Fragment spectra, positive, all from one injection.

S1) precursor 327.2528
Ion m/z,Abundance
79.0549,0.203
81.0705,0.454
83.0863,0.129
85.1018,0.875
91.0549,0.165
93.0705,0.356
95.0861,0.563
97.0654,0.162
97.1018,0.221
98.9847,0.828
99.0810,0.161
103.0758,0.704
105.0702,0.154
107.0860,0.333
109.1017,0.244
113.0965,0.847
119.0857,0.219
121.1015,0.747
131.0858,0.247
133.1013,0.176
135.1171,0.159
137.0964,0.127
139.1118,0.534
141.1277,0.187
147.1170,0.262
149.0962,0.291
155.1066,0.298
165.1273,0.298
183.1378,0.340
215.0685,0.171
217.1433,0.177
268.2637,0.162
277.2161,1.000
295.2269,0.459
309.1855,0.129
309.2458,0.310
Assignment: C19H35O4+; most likely C19H34O4 as [M+H]+. No structure assigned. Class: Fatty Acyls. RT 573 s.
Fragment ions: 79.0549 C6H7+ | 81.0705 C6H9+ | 83.0863 C6H11+ | 85.1018 C6H13+ | 91.0549 C7H7+ | 93.0705 C7H9+ | 95.0861 C7H11+ | 97.0654 C6H9O+ | 97.1018 C7H13+ | 99.0810 C6H11O+ | 103.0758 C5H11O2+ | 105.0702 C8H9+ | 107.0860 C8H11+ | 109.1017 C8H13+ | 113.0965 C7H13O+ | 119.0857 C9H11+ | 131.0858 C10H11+ (loss of C9H24O4) | 133.1013 C10H13+ (loss of C9H22O4) | 135.1171 C10H15+ (loss of C9H20O4) | 137.0964 C9H13O+ (loss of C10H22O3) | 139.1118 C9H15O+ (loss of C10H20O3) | 141.1277 C9H17O+ (loss of C10H18O3) | 147.1170 C11H15+ (loss of C8H20O4) | 149.0962 C10H13O+ (loss of C9H22O3) | 155.1066 C9H15O2+ (loss of C10H20O2) | 165.1273 C11H17O+ (loss of C8H18O3) | 183.1378 C11H19O2+ (loss of C8H16O2) | 217.1433 C11H21O4+ (loss of C8H14) | 277.2161 C18H29O2+ (loss of CH6O2) | 295.2269 C18H31O3+ (loss of CH4O)

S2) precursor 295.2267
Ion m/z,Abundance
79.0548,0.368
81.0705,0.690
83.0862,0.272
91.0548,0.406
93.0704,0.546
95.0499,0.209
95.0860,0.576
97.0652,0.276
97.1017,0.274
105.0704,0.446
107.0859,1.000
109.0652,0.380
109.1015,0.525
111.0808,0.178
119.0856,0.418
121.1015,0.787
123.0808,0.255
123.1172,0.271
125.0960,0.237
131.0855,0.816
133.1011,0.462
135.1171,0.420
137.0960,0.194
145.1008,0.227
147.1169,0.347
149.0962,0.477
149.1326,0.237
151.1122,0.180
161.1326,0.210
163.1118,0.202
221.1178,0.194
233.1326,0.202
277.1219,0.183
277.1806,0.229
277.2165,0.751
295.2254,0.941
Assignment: Level 3: C18H30O3 | [M+H]+ | FA 18:3;O or isomer. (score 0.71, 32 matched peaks) Co-elutes with S1, which gives this ion as a fragment: possibly formed in the source. RT 575 s.
Fragment ions: 79.0548 C6H7+ | 81.0705 C6H9+ | 83.0862 C6H11+ | 91.0548 C7H7+ | 93.0704 C7H9+ | 95.0499 C6H7O+ | 95.0860 C7H11+ | 97.0652 C6H9O+ (loss of C12H22O2) | 97.1017 C7H13+ (loss of C11H18O3) | 105.0704 C8H9+ (loss of C10H22O3) | 107.0859 C8H11+ (loss of C10H20O3) | 109.1015 C8H13+ (loss of C10H18O3) | 119.0856 C9H11+ (loss of C9H20O3) | 123.0808 C8H11O+ (loss of C10H20O2) | 123.1172 C9H15+ (loss of C9H16O3) | 125.0960 C8H13O+ (loss of C10H18O2) | 131.0855 C10H11+ (loss of C8H20O3) | 133.1011 C10H13+ (loss of C8H18O3) | 135.1171 C10H15+ (loss of C8H16O3) | 137.0960 C9H13O+ (loss of C9H18O2) | 145.1008 C11H13+ (loss of C7H18O3) | 147.1169 C11H15+ (loss of C7H16O3) | 149.1326 C11H17+ (loss of C7H14O3) | 151.1122 C10H15O+ (loss of C8H16O2) | 161.1326 C12H17+ (loss of C6H14O3) | 163.1118 C11H15O+ (loss of C7H16O2) | 277.2165 C18H29O2+ (loss of H2O) | 295.2254 C18H31O3+ (precursor)

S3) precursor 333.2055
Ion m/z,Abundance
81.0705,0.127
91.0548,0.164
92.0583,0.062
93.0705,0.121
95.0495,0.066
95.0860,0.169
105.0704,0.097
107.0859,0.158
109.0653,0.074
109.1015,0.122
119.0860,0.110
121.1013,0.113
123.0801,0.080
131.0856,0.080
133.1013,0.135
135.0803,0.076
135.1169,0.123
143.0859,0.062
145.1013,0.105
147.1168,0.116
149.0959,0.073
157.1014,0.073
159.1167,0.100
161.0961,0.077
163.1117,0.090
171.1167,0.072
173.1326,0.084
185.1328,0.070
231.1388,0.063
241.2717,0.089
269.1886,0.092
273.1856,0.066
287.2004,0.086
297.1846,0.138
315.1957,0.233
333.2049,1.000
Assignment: Unassigned. RT 580 s.

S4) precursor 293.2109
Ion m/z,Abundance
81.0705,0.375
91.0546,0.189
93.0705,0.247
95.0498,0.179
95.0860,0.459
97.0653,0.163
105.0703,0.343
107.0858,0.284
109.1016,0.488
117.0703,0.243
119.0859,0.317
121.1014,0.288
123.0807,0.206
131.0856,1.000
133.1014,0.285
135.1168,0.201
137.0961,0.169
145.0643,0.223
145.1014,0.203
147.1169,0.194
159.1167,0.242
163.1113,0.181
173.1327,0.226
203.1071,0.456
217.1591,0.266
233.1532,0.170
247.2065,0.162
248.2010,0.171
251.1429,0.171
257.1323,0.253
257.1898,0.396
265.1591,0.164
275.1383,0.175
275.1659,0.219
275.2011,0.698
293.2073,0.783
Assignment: Not annotated. RT 582 s.

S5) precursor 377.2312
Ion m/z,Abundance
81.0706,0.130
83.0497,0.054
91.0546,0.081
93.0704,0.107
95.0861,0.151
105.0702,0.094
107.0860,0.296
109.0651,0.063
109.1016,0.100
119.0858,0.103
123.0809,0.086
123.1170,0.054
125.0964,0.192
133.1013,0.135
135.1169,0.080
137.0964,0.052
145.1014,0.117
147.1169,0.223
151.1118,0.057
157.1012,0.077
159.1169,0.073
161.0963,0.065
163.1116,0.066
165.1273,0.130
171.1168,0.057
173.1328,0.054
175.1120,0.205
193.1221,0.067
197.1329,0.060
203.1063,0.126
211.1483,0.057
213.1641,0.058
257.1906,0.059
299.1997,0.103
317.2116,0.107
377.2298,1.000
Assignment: Unknown. RT 584 s.

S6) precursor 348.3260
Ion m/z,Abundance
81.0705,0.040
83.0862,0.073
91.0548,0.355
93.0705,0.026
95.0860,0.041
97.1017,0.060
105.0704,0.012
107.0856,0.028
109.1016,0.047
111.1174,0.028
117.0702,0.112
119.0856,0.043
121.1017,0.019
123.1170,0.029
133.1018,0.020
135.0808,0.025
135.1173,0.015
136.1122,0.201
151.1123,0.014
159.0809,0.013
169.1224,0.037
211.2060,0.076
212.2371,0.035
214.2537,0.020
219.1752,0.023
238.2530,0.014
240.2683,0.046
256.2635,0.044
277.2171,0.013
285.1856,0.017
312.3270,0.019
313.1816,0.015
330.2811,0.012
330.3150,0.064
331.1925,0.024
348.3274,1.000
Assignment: Composition C23H42NO+; not identified further. Class: Benzene and substituted derivatives. RT 585 s.
Fragment ions: 81.0705 C6H9+ | 83.0862 C6H11+ | 91.0548 C7H7+ | 93.0705 C7H9+ | 95.0860 C7H11+ | 97.1017 C7H13+ | 107.0856 C8H11+ | 109.1016 C8H13+ | 111.1174 C8H15+ | 117.0702 C9H9+ | 119.0856 C9H11+ | 123.1170 C9H15+ | 133.1018 C10H13+ | 135.0808 C9H11O+ | 135.1173 C10H15+ | 136.1122 C9H14N+ | 151.1123 C10H15O+ (loss of C13H27N) | 211.2060 C14H27O+ (loss of C9H15N) | 212.2371 C14H30N+ (loss of C9H12O) | 214.2537 C14H32N+ (loss of C9H10O) | 219.1752 C15H23O+ (loss of C8H19N) | 256.2635 C16H34NO+ (loss of C7H8) | 348.3274 C23H42NO+ (precursor)

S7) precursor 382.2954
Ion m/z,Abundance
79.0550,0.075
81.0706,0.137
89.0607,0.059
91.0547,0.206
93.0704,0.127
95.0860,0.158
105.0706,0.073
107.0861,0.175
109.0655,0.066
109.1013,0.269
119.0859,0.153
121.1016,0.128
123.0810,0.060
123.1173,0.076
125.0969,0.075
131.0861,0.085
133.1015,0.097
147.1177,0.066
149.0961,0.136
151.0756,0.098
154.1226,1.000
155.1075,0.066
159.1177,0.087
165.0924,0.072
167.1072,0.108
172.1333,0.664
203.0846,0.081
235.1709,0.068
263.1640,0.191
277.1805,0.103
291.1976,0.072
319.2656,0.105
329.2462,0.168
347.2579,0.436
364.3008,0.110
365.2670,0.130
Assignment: Composition C22H40NO4+; not identified further. RT 586 s.
Fragment ions: 79.0550 C6H7+ | 81.0706 C6H9+ | 91.0547 C7H7+ | 93.0704 C7H9+ | 95.0860 C7H11+ | 105.0706 C8H9+ | 107.0861 C8H11+ | 109.0655 C7H9O+ | 109.1013 C8H13+ | 119.0859 C9H11+ | 123.0810 C8H11O+ | 123.1173 C9H15+ | 125.0969 C8H13O+ | 131.0861 C10H11+ | 133.1015 C10H13+ | 147.1177 C11H15+ | 149.0961 C10H13O+ | 151.0756 C9H11O2+ | 154.1226 C9H16NO+ | 155.1075 C9H15O2+ | 159.1177 C12H15+ | 165.0924 C10H13O2+ | 167.1072 C10H15O2+ | 172.1333 C9H18NO2+ | 235.1709 C15H23O2+ (loss of C7H17NO2) | 347.2579 C22H35O3+ (loss of H2O + NH3)

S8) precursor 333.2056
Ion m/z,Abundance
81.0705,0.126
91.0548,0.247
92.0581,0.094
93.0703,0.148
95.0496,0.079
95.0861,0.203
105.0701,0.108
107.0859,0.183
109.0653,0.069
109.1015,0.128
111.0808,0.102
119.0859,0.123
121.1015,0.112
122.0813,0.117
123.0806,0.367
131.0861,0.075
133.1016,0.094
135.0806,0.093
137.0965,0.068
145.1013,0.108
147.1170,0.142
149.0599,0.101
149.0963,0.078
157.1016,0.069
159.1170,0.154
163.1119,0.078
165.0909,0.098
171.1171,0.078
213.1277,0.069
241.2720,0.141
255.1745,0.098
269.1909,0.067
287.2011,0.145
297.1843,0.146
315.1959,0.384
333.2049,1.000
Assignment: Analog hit: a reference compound | CC1CCC2(CO)C(C(=O)O)=CCCC2C1(C)CCC(CO)CCO | [M+H-2H2O]+ | delta +13.9793 | +O -H2. 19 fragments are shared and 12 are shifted. Ion formula C20H29O4+. The link is tentative. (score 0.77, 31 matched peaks). RT 586 s.
Fragment ions: 81.0705 C6H9+ | 91.0548 C7H7+ | 93.0703 C7H9+ | 95.0496 C6H7O+ | 95.0861 C7H11+ | 105.0701 C8H9+ | 107.0859 C8H11+ | 109.0653 C7H9O+ | 109.1015 C8H13+ | 111.0808 C7H11O+ | 119.0859 C9H11+ | 123.0806 C8H11O+ | 131.0861 C10H11+ | 133.1016 C10H13+ | 135.0806 C9H11O+ (loss of C11H18O3) | 137.0965 C9H13O+ (loss of C11H16O3) | 145.1013 C11H13+ (loss of C9H16O4) | 147.1170 C11H15+ (loss of C9H14O4) | 149.0963 C10H13O+ (loss of C10H16O3) | 157.1016 C12H13+ (loss of C8H16O4) | 159.1170 C12H15+ (loss of C8H14O4) | 163.1119 C11H15O+ (loss of C9H14O3) | 171.1171 C13H15+ (loss of C7H14O4) | 213.1277 C15H17O+ (loss of C5H12O3) | 269.1909 C19H25O+ (loss of CH2O2 + H2O) | 287.2011 C19H27O2+ (loss of CH2O2) | 315.1959 C20H27O3+ (loss of H2O) | 333.2049 C20H29O4+ (precursor)

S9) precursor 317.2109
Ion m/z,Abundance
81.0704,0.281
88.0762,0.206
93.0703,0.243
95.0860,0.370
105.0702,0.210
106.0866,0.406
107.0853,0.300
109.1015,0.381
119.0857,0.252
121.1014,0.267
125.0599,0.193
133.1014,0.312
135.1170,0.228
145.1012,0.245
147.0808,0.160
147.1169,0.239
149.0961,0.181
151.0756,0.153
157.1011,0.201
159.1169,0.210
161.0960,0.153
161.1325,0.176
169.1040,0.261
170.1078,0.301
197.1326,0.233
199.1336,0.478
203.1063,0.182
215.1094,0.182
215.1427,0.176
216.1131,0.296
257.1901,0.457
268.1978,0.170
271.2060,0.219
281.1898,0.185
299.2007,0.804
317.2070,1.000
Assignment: Composition C20H29O3+; not identified further. RT 589 s.
Fragment ions: 81.0704 C6H9+ | 93.0703 C7H9+ | 95.0860 C7H11+ | 105.0702 C8H9+ | 107.0853 C8H11+ | 109.1015 C8H13+ | 119.0857 C9H11+ (loss of C11H18O3) | 125.0599 C7H9O2+ (loss of C13H20O) | 133.1014 C10H13+ (loss of C10H16O3) | 135.1170 C10H15+ (loss of C10H14O3) | 145.1012 C11H13+ (loss of C9H16O3) | 147.0808 C10H11O+ (loss of C10H18O2) | 147.1169 C11H15+ (loss of C9H14O3) | 149.0961 C10H13O+ (loss of C10H16O2) | 151.0756 C9H11O2+ (loss of C11H18O) | 157.1011 C12H13+ (loss of C8H16O3) | 159.1169 C12H15+ (loss of C8H14O3) | 161.0960 C11H13O+ (loss of C9H16O2) | 161.1325 C12H17+ (loss of C8H12O3) | 197.1326 C15H17+ (loss of C5H12O3) | 199.1336 C11H19O3+ (loss of C9H10) | 257.1901 C18H25O+ (loss of C2H4O2) | 271.2060 C19H27O+ (loss of CH2O2) | 299.2007 C20H27O2+ (loss of H2O)

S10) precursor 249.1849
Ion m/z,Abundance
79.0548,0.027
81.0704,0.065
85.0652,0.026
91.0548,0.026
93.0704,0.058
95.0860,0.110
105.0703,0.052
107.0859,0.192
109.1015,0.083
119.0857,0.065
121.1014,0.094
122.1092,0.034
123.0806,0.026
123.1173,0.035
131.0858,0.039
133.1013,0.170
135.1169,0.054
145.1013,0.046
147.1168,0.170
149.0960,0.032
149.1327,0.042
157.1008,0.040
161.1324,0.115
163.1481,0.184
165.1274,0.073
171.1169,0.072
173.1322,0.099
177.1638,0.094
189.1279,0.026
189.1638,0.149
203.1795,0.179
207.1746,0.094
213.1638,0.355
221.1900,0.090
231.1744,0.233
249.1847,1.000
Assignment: Composition C16H25O2+; not identified further. RT 590 s.
Fragment ions: 79.0548 C6H7+ (loss of C10H18O2) | 81.0704 C6H9+ (loss of C10H16O2) | 85.0652 C5H9O+ (loss of C11H16O) | 91.0548 C7H7+ (loss of C9H18O2) | 93.0704 C7H9+ (loss of C9H16O2) | 95.0860 C7H11+ (loss of C9H14O2) | 105.0703 C8H9+ (loss of C8H16O2) | 107.0859 C8H11+ (loss of C8H14O2) | 109.1015 C8H13+ (loss of C8H12O2) | 119.0857 C9H11+ (loss of C7H14O2) | 123.0806 C8H11O+ (loss of C8H14O) | 123.1173 C9H15+ (loss of C7H10O2) | 131.0858 C10H11+ (loss of C6H14O2) | 133.1013 C10H13+ (loss of C6H12O2) | 135.1169 C10H15+ (loss of C6H10O2) | 145.1013 C11H13+ (loss of C5H12O2) | 147.1168 C11H15+ (loss of C5H10O2) | 149.0960 C10H13O+ (loss of C6H12O) | 149.1327 C11H17+ (loss of C5H8O2) | 161.1324 C12H17+ (loss of C4H8O2) | 163.1481 C12H19+ (loss of C4H6O2) | 165.1274 C11H17O+ (loss of C5H8O) | 171.1169 C13H15+ (loss of C3H10O2) | 173.1322 C13H17+ (loss of C3H8O2) | 177.1638 C13H21+ (loss of C3H4O2) | 189.1279 C13H17O+ (loss of C3H8O) | 189.1638 C14H21+ (loss of C2H4O2) | 203.1795 C15H23+ (loss of CH2O2) | 207.1746 C14H23O+ (loss of C2H2O) | 213.1638 C16H21+ (loss of 2 H2O) | 221.1900 C15H25O+ (loss of CO) | 231.1744 C16H23O+ (loss of H2O) | 249.1847 C16H25O2+ (precursor)

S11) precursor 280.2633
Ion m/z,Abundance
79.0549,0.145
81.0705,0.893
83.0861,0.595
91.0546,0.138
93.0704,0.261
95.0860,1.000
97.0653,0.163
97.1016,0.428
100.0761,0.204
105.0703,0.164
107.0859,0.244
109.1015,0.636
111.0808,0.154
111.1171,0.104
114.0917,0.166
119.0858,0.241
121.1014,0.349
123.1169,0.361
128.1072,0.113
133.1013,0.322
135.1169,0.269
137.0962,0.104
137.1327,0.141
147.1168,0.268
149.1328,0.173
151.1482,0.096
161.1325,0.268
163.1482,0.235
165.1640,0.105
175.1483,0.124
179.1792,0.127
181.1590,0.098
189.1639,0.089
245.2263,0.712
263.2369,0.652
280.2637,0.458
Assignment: Composition C18H34NO+; not identified further. Class: Fatty Acyls. RT 590 s.
Fragment ions: 79.0549 C6H7+ | 81.0705 C6H9+ (loss of C12H25NO) | 83.0861 C6H11+ (loss of C12H23NO) | 91.0546 C7H7+ (loss of C11H27NO) | 93.0704 C7H9+ (loss of C11H25NO) | 95.0860 C7H11+ (loss of C11H23NO) | 97.0653 C6H9O+ (loss of C12H25N) | 97.1016 C7H13+ (loss of C11H21NO) | 100.0761 C5H10NO+ (loss of C13H24) | 105.0703 C8H9+ (loss of C10H25NO) | 107.0859 C8H11+ (loss of C10H23NO) | 109.1015 C8H13+ (loss of C10H21NO) | 111.0808 C7H11O+ (loss of C11H23N) | 111.1171 C8H15+ (loss of C10H19NO) | 114.0917 C6H12NO+ (loss of C12H22) | 119.0858 C9H11+ (loss of C9H23NO) | 123.1169 C9H15+ (loss of C9H19NO) | 128.1072 C7H14NO+ (loss of C11H20) | 133.1013 C10H13+ (loss of C8H21NO) | 135.1169 C10H15+ (loss of C8H19NO) | 137.0962 C9H13O+ (loss of C9H21N) | 137.1327 C10H17+ (loss of C8H17NO) | 147.1168 C11H15+ (loss of C7H19NO) | 149.1328 C11H17+ (loss of C7H17NO) | 151.1482 C11H19+ (loss of C7H15NO) | 163.1482 C12H19+ (loss of C6H15NO) | 165.1640 C12H21+ (loss of C6H13NO) | 179.1792 C13H23+ (loss of C5H11NO) | 181.1590 C12H21O+ (loss of C6H13N) | 245.2263 C18H29+ (loss of H2O + NH3) | 263.2369 C18H31O+ (loss of NH3) | 280.2637 C18H34NO+ (precursor)

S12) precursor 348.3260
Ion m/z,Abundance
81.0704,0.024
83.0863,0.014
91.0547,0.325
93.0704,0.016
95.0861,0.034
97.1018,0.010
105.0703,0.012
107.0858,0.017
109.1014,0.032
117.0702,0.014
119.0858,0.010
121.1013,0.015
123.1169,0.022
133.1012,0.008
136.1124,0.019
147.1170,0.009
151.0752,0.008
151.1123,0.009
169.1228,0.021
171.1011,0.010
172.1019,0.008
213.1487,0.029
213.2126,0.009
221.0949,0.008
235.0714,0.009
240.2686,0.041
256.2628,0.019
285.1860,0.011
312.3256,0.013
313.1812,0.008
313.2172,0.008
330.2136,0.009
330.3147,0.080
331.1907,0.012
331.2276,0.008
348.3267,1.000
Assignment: Composition C23H42NO+; not identified further. Class: Benzene and substituted derivatives. RT 592 s.
Fragment ions: 81.0704 C6H9+ | 83.0863 C6H11+ | 91.0547 C7H7+ | 93.0704 C7H9+ | 95.0861 C7H11+ | 107.0858 C8H11+ | 109.1014 C8H13+ | 117.0702 C9H9+ | 123.1169 C9H15+ | 136.1124 C9H14N+ | 240.2686 C16H34N+ (loss of C7H8O) | 348.3267 C23H42NO+ (precursor)

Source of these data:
Source given for the study: environmental samples
Instrument: Q Exactive
Study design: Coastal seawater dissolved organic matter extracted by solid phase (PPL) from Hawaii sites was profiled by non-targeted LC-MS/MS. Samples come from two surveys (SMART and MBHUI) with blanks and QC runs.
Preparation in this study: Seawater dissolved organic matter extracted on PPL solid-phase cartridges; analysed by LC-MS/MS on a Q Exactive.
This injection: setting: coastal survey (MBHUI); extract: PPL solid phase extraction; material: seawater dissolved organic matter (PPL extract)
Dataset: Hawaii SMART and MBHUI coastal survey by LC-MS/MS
